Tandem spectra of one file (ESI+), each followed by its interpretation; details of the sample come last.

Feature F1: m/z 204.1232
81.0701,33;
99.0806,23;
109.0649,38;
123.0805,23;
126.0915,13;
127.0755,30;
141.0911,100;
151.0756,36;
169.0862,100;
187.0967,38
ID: The ion is C9H18NO4+. Observed at 145 s.
Fragment ions: 187.0967 = C9H15O4+; 169.0862 = C9H13O3+; 151.0756 = C9H11O2+; 141.0911 = C8H13O2+; 127.0755 = C7H11O2+; 123.0805 = C8H11O+; 109.0649 = C7H9O+; 99.0806 = C6H11O+; 81.0701 = C6H9+

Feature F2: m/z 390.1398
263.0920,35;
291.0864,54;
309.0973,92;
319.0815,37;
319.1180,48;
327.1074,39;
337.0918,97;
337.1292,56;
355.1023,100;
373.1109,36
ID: Ion C16H24NO10+, likely [M+NH4]+ of C16H20O10; structure open. Observed at 145 s.
Fragment ions: 355.1023 = C16H19O9+; 337.0918 = C16H17O8+; 327.1074 = C15H19O8+; 319.0815 = C16H15O7+; 309.0973 = C15H17O7+; 291.0864 = C15H15O6+; 263.0920 = C14H15O5+

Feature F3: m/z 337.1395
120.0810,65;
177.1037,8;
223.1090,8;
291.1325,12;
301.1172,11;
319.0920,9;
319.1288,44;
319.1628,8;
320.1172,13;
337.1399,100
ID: The ion is C16H21N2O6+. Observed at 146 s.
Fragment ions: 337.1399 = C16H21N2O6+ precursor; 319.1288 = C16H19N2O5+; 120.0810 = C8H10N+

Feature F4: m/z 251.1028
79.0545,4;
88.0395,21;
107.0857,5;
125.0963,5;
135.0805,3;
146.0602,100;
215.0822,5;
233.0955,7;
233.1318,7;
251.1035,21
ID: Ion C12H15N2O4+, likely [M+H]+ of C12H14N2O4; structure open. Observed at 146 s.
Candidates for C12H14N2O4 [M+H]+, with the chance of each: 0.10 COC(=O)C(N)CC1(O)C(=O)Nc2ccccc21 (in silico); 0.90 none of these
Fragment ions: 251.1035 = C12H15N2O4+ precursor; 215.0822 = C12H11N2O2+; 146.0602 = C9H8NO+; 125.0963 = C8H13O+; 107.0857 = C8H11+; 88.0395 = C3H6NO2+

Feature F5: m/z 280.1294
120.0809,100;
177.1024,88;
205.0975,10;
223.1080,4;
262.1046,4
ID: Ion C13H18N3O4+, likely [M+H]+ of C13H17N3O4; structure open. Likely class: Carboxylic acids and derivatives. Observed at 146 s.
Candidates for C13H17N3O4 [M+H]+, with the chance of each: 0.16 Gly-Phe-Gly, NCC(=O)NC(Cc1ccccc1)C(=O)NCC(=O)O; 0.07 Gly-Gly-Phe, NCC(=O)NCC(=O)NC(Cc1ccccc1)C(=O)O; 0.06 Phe-Gly-Gly, NC(Cc1ccccc1)C(=O)NCC(=O)NCC(=O)O; 0.71 none of these
Fragment ions: 205.0975 = C11H13N2O2+; 177.1024 = C10H13N2O+; 120.0809 = C8H10N+

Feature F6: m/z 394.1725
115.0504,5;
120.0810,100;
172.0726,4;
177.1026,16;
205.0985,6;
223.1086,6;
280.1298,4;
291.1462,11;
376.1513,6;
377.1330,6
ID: Ion C17H24N5O6+, likely [M+H]+ of C17H23N5O6; structure open. Likely class: Polypeptides. Observed at 150 s.
Candidates for C17H23N5O6 [M+H]+, with the chance of each: 0.22 NCC(=O)NCC(=O)NCC(=O)NC(Cc1ccccc1)C(=O)NCC(=O)O (in silico); 0.78 none of these
Fragment ions: 291.1462 = C14H19N4O3+; 280.1298 = C13H18N3O4+; 223.1086 = C11H15N2O3+; 177.1026 = C10H13N2O+; 120.0810 = C8H10N+; 115.0504 = C4H7N2O2+

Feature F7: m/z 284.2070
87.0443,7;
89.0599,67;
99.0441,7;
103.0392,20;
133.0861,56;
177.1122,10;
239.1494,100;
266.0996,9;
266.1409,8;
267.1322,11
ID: Ion C12H30NO6+, likely [M+NH4]+ of C12H26O6; structure open. Likely class: Organooxygen compounds. Observed at 150 s.
Candidates for C12H26O6 [M+NH4]+, with the chance of each: 0.41 3,6,9,12,15-Pentaoxaheptadecan-1-ol, CCOCCOCCOCCOCCOCCO; 0.59 none of these
Fragment ions: 239.1494 = C10H23O6+; 133.0861 = C6H13O3+; 103.0392 = C4H7O3+; 99.0441 = C5H7O2+; 89.0599 = C4H9O2+; 87.0443 = C4H7O2+

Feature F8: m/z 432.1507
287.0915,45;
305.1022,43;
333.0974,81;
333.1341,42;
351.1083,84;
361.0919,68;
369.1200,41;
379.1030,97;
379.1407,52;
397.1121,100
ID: The ion is C18H26NO11+. Observed at 152 s.
Fragment ions: 397.1121 = C18H21O10+; 379.1030 = C18H19O9+; 361.0919 = C18H17O8+; 351.1083 = C17H19O8+; 333.0974 = C17H17O7+; 305.1022 = C16H17O6+; 287.0915 = C16H15O5+

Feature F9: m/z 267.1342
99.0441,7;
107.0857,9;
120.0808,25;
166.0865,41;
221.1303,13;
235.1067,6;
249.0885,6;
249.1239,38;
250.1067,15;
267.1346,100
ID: Ion C13H19N2O4+, likely [M+H]+ of C13H18N2O4; structure open. Likely class: Carboxylic acids and derivatives. Observed at 153 s.
Fragment ions: 267.1346 = C13H19N2O4+ precursor; 250.1067 = C13H16NO4+; 249.1239 = C13H17N2O3+; 166.0865 = C9H12NO2+; 120.0808 = C8H10N+; 107.0857 = C8H11+; 99.0441 = C5H7O2+

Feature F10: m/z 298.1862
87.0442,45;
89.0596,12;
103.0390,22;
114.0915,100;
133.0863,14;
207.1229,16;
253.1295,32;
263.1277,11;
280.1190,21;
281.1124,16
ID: The ion is C12H28NO7+. Observed at 156 s.
Fragment ions: 207.1229 = C9H19O5+; 133.0863 = C6H13O3+; 103.0390 = C4H7O3+; 89.0596 = C4H9O2+; 87.0442 = C4H7O2+

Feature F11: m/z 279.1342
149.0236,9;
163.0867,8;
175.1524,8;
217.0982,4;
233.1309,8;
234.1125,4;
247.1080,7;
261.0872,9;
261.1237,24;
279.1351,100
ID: The ion is C14H19N2O4+. Observed at 157 s.
Fragment ions: 279.1351 = C14H19N2O4+ precursor; 261.1237 = C14H17N2O3+; 247.1080 = C13H15N2O3+; 234.1125 = C13H16NO3+; 217.0982 = C12H13N2O2+; 163.0867 = C9H11N2O+; 149.0236 = C8H5O3+

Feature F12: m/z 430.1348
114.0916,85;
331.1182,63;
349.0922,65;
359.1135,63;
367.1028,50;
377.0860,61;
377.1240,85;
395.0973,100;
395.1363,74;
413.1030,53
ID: The ion is C18H24NO11+. Observed at 160 s.
Fragment ions: 395.0973 = C18H19O10+; 377.0860 = C18H17O9+; 367.1028 = C17H19O9+; 349.0922 = C17H17O8+

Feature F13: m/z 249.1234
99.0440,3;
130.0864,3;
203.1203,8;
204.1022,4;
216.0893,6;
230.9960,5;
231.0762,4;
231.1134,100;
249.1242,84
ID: Ion C13H17N2O3+, likely [M+H]+ of C13H16N2O3; structure open. Observed at 170 s.
Candidates for C13H16N2O3 [M+H]+, with the chance of each: 0.06 CC1=C(N2CC2)C(=O)C(CCO)=C(N2CC2)C1=O; 0.06 Cc1c(CO)c2c(n1C)C(=O)C=C(N(C)C)C2=O; 0.88 none of these
Fragment ions: 249.1242 = C13H17N2O3+ precursor; 231.1134 = C13H15N2O2+; 204.1022 = C12H14NO2+

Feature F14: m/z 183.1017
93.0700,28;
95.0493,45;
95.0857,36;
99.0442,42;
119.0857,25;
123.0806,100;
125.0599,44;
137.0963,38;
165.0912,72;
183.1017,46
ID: The ion is C10H15O3+. Observed at 172 s.
Fragment ions: 183.1017 = C10H15O3+ precursor; 165.0912 = C10H13O2+; 137.0963 = C9H13O+; 125.0599 = C7H9O2+; 123.0806 = C8H11O+; 119.0857 = C9H11+; 99.0442 = C5H7O2+; 95.0857 = C7H11+; 95.0493 = C6H7O+; 93.0700 = C7H9+

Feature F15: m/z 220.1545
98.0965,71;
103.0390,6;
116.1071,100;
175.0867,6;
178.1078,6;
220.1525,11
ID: The ion is C10H22NO4+. Observed at 173 s.
Fragment ions: 220.1525 = C10H22NO4+ precursor; 178.1078 = C7H16NO4+; 116.1071 = C6H14NO+; 103.0390 = C4H7O3+; 98.0965 = C6H12N+

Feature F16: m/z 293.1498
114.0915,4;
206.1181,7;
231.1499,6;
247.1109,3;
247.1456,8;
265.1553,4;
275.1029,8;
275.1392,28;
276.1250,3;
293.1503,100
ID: The ion is C15H21N2O4+. Observed at 173 s.
Fragment ions: 293.1503 = C15H21N2O4+ precursor; 275.1392 = C15H19N2O3+; 265.1553 = C14H21N2O3+; 231.1499 = C14H19N2O+; 206.1181 = C12H16NO2+; 114.0915 = C6H12NO+

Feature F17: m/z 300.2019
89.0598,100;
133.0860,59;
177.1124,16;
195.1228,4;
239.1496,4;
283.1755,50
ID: Best structure, with high confidence: Hexaethylene glycol, OCCOCCOCCOCCOCCOCCO (C12H26O7, [M+NH4]+). Likely class: Organooxygen compounds. Observed at 174 s.
Candidates for C12H26O7 [M+NH4]+, with the chance of each: 0.95 Hexaethylene glycol, OCCOCCOCCOCCOCCOCCO; 0.05 none of these
Fragment ions: 283.1755 = C12H27O7+; 195.1228 = C8H19O5+ (*OCCOCCOCCOCCO); 133.0860 = C6H13O3+ (*CCOCCOCCO); 89.0598 = C4H9O2+ (*CCOCCO)

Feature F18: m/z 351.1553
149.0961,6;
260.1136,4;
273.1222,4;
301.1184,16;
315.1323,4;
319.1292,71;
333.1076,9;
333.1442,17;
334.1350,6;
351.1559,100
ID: Ion formula probably C17H23N2O6+. Observed at 174 s.
Fragment ions: 351.1559 = C17H23N2O6+ precursor; 333.1442 = C17H21N2O5+; 319.1292 = C16H19N2O5+; 301.1184 = C16H17N2O4+; 260.1136 = C11H18NO6+; 149.0961 = C10H13O+

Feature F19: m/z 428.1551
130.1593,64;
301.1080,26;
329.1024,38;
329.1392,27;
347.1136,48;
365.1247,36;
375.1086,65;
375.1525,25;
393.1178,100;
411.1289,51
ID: The ion is C19H26NO10+. Another ion of the same compound would help confirm this. Observed at 175 s.
Fragment ions: 411.1289 = C19H23O10+; 393.1178 = C19H21O9+; 375.1525 = C16H25NO9+•; 375.1086 = C19H19O8+; 347.1136 = C18H19O7+; 329.1024 = C18H17O6+; 301.1080 = C17H17O5+; 130.1593 = C8H20N+

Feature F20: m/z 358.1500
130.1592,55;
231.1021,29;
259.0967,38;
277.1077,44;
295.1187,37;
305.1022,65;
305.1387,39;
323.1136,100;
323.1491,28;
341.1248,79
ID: The ion is C16H24NO8+. Observed at 176 s.
Fragment ions: 323.1136 = C16H19O7+; 305.1022 = C16H17O6+; 295.1187 = C15H19O6+; 277.1077 = C15H17O5+; 259.0967 = C15H15O4+; 231.1021 = C14H15O3+

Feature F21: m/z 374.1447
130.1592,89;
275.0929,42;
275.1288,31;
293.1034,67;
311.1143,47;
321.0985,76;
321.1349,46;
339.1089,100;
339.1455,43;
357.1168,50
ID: The ion is C16H24NO9+. Observed at 178 s.
Fragment ions: 339.1089 = C16H19O8+

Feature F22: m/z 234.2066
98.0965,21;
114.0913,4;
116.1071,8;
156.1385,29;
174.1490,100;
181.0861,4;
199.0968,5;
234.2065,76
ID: The ion is C12H28NO3+. Likely class: Organooxygen compounds. Observed at 178 s.
Fragment ions: 234.2065 = C12H28NO3+ precursor; 174.1490 = C9H20NO2+; 156.1385 = C9H18NO+; 116.1071 = C6H14NO+; 98.0965 = C6H12N+

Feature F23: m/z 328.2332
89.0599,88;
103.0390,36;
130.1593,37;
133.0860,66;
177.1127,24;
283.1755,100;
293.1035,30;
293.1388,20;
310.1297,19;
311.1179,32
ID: The ion is C14H34NO7+. Likely class: Organooxygen compounds. Observed at 179 s.
Fragment ions: 283.1755 = C12H27O7+; 177.1127 = C8H17O4+; 133.0860 = C6H13O3+; 103.0390 = C4H7O3+; 89.0599 = C4H9O2+

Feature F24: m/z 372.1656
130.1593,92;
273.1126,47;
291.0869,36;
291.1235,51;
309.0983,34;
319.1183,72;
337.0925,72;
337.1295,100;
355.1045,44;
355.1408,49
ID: The ion is C17H26NO8+. Observed at 179 s.
Fragment ions: 337.1295 = C17H21O7+; 319.1183 = C17H19O6+; 291.1235 = C16H19O5+; 291.0869 = C15H15O6+; 273.1126 = C16H17O4+

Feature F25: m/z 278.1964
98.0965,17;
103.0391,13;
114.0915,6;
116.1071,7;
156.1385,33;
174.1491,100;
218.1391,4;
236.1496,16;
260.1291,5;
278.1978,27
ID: The ion is C13H28NO5+. Likely class: Carboxylic acids and derivatives. Observed at 180 s.
Fragment ions: 278.1978 = C13H28NO5+ precursor; 236.1496 = C10H22NO5+; 174.1491 = C9H20NO2+; 156.1385 = C9H18NO+; 116.1071 = C6H14NO+; 114.0915 = C6H12NO+; 103.0391 = C4H7O3+; 98.0965 = C6H12N+

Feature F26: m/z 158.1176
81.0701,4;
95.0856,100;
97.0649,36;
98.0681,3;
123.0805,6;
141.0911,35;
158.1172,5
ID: The ion is C8H16NO2+. Observed at 183 s.
Fragment ions: 158.1172 = C8H16NO2+ precursor; 141.0911 = C8H13O2+; 123.0805 = C8H11O+; 97.0649 = C6H9O+; 95.0856 = C7H11+; 81.0701 = C6H9+

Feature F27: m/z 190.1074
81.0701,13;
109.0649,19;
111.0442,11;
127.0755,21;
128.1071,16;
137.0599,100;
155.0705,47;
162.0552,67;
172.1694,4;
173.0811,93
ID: Ion C8H16NO4+, likely [M+NH4]+ of C8H12O4; structure open. Observed at 184 s.
Fragment ions: 173.0811 = C8H13O4+; 155.0705 = C8H11O3+; 137.0599 = C8H9O2+; 127.0755 = C7H11O2+; 111.0442 = C6H7O2+; 109.0649 = C7H9O+; 81.0701 = C6H9+

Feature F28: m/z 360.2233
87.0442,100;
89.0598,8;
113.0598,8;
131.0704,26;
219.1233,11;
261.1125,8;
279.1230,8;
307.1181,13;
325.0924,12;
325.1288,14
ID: The ion is C14H34NO9+. Another ion of the same compound would help confirm this. Observed at 184 s.
Fragment ions: 131.0704 = C6H11O3+; 113.0598 = C6H9O2+; 89.0598 = C4H9O2+; 87.0442 = C4H7O2+

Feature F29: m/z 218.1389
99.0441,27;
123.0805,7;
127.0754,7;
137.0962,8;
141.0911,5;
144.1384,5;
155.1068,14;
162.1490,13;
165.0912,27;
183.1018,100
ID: The ion is C10H20NO4+. Observed at 188 s.
Fragment ions: 183.1018 = C10H15O3+; 165.0912 = C10H13O2+; 162.1490 = C8H20NO2+; 155.1068 = C9H15O2+; 141.0911 = C8H13O2+; 137.0962 = C9H13O+; 127.0754 = C7H11O2+; 123.0805 = C8H11O+; 99.0441 = C5H7O2+

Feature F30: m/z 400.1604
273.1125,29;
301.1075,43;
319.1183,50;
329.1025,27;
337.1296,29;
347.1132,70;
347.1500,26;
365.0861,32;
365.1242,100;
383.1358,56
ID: Ion C18H26NO9+, likely [M+NH4]+ of C18H22O9; structure open. Observed at 188 s.
Fragment ions: 365.1242 = C18H21O8+; 347.1132 = C18H19O7+; 337.1296 = C17H21O7+; 329.1025 = C18H17O6+; 319.1183 = C17H19O6+; 301.1075 = C17H17O5+; 273.1125 = C16H17O4+

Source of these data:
Source given for the study: environmental samples
Mass spectrometer: Q Exactive
Study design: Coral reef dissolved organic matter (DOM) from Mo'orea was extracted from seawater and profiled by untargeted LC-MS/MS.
Material: seawater DOM (PPL extract)
Method: Q Exactive LC-MS/MS, PPL extract
Setting: coral reef, Mo'orea
Title: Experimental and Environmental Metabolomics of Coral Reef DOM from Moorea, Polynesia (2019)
